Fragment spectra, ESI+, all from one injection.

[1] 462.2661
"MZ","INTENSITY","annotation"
"126.0231","100","C2H8NO3S+"
"145.1009","36","C11H13+"
"159.1197","30","C9H19S+"
"185.1329","46","C14H17+"
"199.1473","57","C15H19+"
"208.0643","68","C7H14NO4S+"
"209.1343","58",""
"211.1496","36",""
"213.1650","36",""
"227.1429","70","C16H19O+"
"227.1811","33",""
"319.2434","44",""
"337.2532","75",""
"462.2673","66","C26H40NO4S+ (precursor)"
-> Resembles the [M+H-2H2O]+ spectrum of Taurodeoxycholic acid (CC(CCC(=O)NCCS(=O)(=O)O)C1CCC2C3CCC4CC(O)CCC4(C)C3CC(O)C12C, m/z 464.2829); the precursor differs by -H2. Ion formula C26H40NO4S+. The link is tentative. Retention 4.0 min.

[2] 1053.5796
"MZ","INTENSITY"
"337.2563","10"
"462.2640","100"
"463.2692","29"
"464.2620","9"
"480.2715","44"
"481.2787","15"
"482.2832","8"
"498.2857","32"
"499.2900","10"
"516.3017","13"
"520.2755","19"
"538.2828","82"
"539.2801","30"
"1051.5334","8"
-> The ion is C52H90N2NaO14S2+. Retention 4.2 min.

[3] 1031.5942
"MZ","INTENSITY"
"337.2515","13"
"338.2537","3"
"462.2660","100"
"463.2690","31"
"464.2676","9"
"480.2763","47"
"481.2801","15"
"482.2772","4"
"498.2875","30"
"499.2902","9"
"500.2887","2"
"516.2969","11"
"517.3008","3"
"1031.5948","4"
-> The ion is C52H91N2O14S2+. Retention 4.3 min.
Chance of each structure for C26H45NO7S [2M+H]+: Taurocholic acid, CC(CCC(=O)NCCS(=O)(=O)O)C1CCC2C3C(O)CC4CC(O)CCC4(C)C3CC(O)C12C, p=0.30; CC1CC(O)CC2CC(O)C3C(CC(O)C4(C)C(C(C)CCC(=O)NCCS(=O)(=O)O)CCC34)C12, p=0.03; not listed, p=0.67

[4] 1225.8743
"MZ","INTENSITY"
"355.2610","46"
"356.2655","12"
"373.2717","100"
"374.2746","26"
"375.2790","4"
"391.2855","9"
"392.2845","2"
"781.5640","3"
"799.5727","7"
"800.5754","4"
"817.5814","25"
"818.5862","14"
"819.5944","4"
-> Unassigned. Retention 5.0 min.

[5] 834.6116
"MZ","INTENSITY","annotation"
"337.2573","4",""
"355.2619","100","C24H35O2+"
"356.2657","22",""
"357.2680","3",""
"371.2617","2",""
"373.2716","93","C24H37O3+"
"374.2745","22",""
"375.2774","4",""
"391.2823","7","C24H39O4+"
"392.2869","2",""
"426.3186","23",""
"427.3237","6",""
"429.2605","3",""
"431.2737","11","C33H35+"
-> The ion is C48H84NO10+. Retention 5.0 min.

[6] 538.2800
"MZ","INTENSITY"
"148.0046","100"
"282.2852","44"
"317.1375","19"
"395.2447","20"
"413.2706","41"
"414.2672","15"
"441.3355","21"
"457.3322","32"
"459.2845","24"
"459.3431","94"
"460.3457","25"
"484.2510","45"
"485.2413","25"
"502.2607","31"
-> The ion is C26H45NNaO7S+. Retention 5.4 min.

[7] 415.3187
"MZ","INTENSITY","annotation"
"107.0874","44","C8H11+"
"119.0863","71","C9H11+"
"133.1013","36","C10H13+"
"145.1009","43","C11H13+"
"147.1196","41",""
"159.1149","33",""
"161.1349","26",""
"173.1355","25",""
"175.1461","24","C13H19+"
"185.1323","22","C14H17+"
"213.1628","49","C16H21+"
"255.2086","33","C19H27+ (C8H16O3 lost)"
"289.2162","100","C19H29O2+ (C8H14O lost)"
"397.3019","58",""
-> The ion is C27H43O3+. Retention 5.4 min.

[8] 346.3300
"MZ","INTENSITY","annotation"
"109.1035","6",""
"280.2994","17","C19H38N+ (CH6O3 lost)"
"281.3044","5",""
"282.3128","11","C19H40N+ (CH2O2 + H2O lost)"
"284.2957","7","C18H38NO+ (C2H6O2 lost)"
"292.2982","25","C20H38N+ (3 H2O lost)"
"293.3014","10",""
"298.3069","30","C19H40NO+ (CH4O2 lost)"
"299.3144","8",""
"310.3102","100","C20H40NO+ (2 H2O lost)"
"311.3112","25",""
"328.3205","35","C20H42NO2+ (H2O lost)"
"329.3213","9",""
"346.3277","14","C20H44NO3+ (precursor)"
-> C20H44NO3+; most likely C20H43NO3 as [M+H]+. No structure assigned. Retention 5.6 min.

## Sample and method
Source given for the study: animalia
Instrument: maXis
Preparation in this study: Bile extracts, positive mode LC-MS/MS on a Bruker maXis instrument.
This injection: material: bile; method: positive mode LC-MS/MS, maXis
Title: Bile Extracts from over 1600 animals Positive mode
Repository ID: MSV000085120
